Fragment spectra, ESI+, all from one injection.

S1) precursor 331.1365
331.1403	11	C16H19N4O4+ precursor
313.1306	3
287.1137	15	C14H15N4O3+ (loss of C2H4O)
220.0602	5	C11H10NO4+
219.0759	5	C11H11N2O3+
195.1241	14	C9H15N4O+
193.0613	10	C9H9N2O3+
192.0651	11	C10H10NO3+
139.1050	4
138.1020	66	C7H12N3+
138.0655	37	C6H8N3O+
138.0263	3
137.0228	48	C7H5O3+
122.0703	6	C6H8N3+
113.0887	3
112.0862	45	C5H10N3+
96.0622	5
95.0591	100	C5H7N2+
ID: Likely formula C16H18N4O4 ([M+H]+, ion C16H19N4O4+). Likely class: Carboxylic acids and derivatives. It comes off at 4.8 min.
Possible structures for C16H18N4O4 [M+H]+ (probability): CC1OC(c2cccc(O)c2O)=NC1C(=O)NCCc1cnc[nH]1, p=0.15 | other, p=0.85

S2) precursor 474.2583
474.2598	4	C23H41NO7P+ precursor
456.2495	3
413.2113	3
334.2458	18
333.2422	100	C21H33O3+
302.2488	11	C20H32NO+
259.2090	3
216.0633	5
198.0529	2
173.0222	3
155.0100	5
145.1002	3
131.0852	11	C10H11+
129.0696	4
119.0846	2
117.0694	7	C9H9+
105.0686	5	C8H9+
98.9829	6	H4O4P+
ID: Fragments are those of a lysophosphatidylethanolamine. Mass fits LPE 18:4, C23H40NO7P, as [M+H]+. It comes off at 9.4 min.

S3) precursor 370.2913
352.2910	4
220.0871	4
217.1937	6
175.1472	4
151.1460	3
147.1129	7
135.1166	8	C10H15+
133.1017	10
132.1010	9	C6H14NO2+
123.1162	11	C9H15+
121.0995	5	C9H13+
119.0861	14
118.0852	100	C5H12NO2+
116.0700	13	C5H10NO2+
110.1037	4
109.0996	7	C8H13+
97.0995	8	C7H13+
95.0845	34	C7H11+
ID: Tentative composition C21H40NO4+. It comes off at 11.0 min.

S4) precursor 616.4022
616.4050	20	C33H54N5O6+ precursor
503.3209	53
475.3278	22
391.2413	16
390.2384	91	C21H32N3O4+
340.2596	43
278.1579	17
277.1544	99
249.1596	55
227.1749	100	C12H23N2O2+
199.1801	62	C11H23N2O+
177.1120	28
146.0930	20
136.0749	49	C8H10NO+
133.0853	71
124.0798	43
117.0904	24	C6H13O2+
102.0661	49	C3H8N3O+
ID: Likely formula C33H53N5O6 ([M+H]+, ion C33H54N5O6+). Likely class: Carboxylic acids and derivatives. It comes off at 9.6 min.

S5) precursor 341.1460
341.1494	27	C19H21N2O4+ precursor
206.1367	3
205.1327	14	C12H17N2O+
194.0813	2
192.0651	11	C10H10NO3+
188.1070	2
177.1387	2
164.0704	2
149.1135	3
148.1113	23	C10H14N+
148.0750	3
138.0256	8
137.0226	100	C7H5O3+
122.0953	7	C8H12N+
109.0269	5	C6H5O2+
106.0721	4
105.0687	60	C8H9+
103.0525	3
ID: Likely formula C19H20N2O4 ([M+H]+, ion C19H21N2O4+). Likely class: Carboxylic acids and derivatives. It comes off at 8.1 min.

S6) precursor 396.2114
341.6514	15
341.1478	12
318.1460	5	C14H25NO5P+ (loss of C3H10O2)
275.1061	6
256.2011	16
255.1949	100	C15H27O3+
224.2004	4	C14H26NO+
181.0275	4
163.1476	6	C12H19+
161.1078	5
155.0106	7
130.0632	22	C9H8N+
129.0999	4
123.1157	5	C9H15+
117.0343	5	C8H5O+
107.0855	5	C8H11+
96.0854	4
95.0846	8	C7H11+
ID: Lipid: LPE 12:1 (C17H34NO7P, [M+H]+). It comes off at 8.1 min.

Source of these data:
Species: Photorhabdus or Xenorhabdus
Instrument: impact
Preparation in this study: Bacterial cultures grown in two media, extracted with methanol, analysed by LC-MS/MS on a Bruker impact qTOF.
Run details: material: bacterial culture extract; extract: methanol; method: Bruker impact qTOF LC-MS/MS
Study: PhotoXeno Thai screen
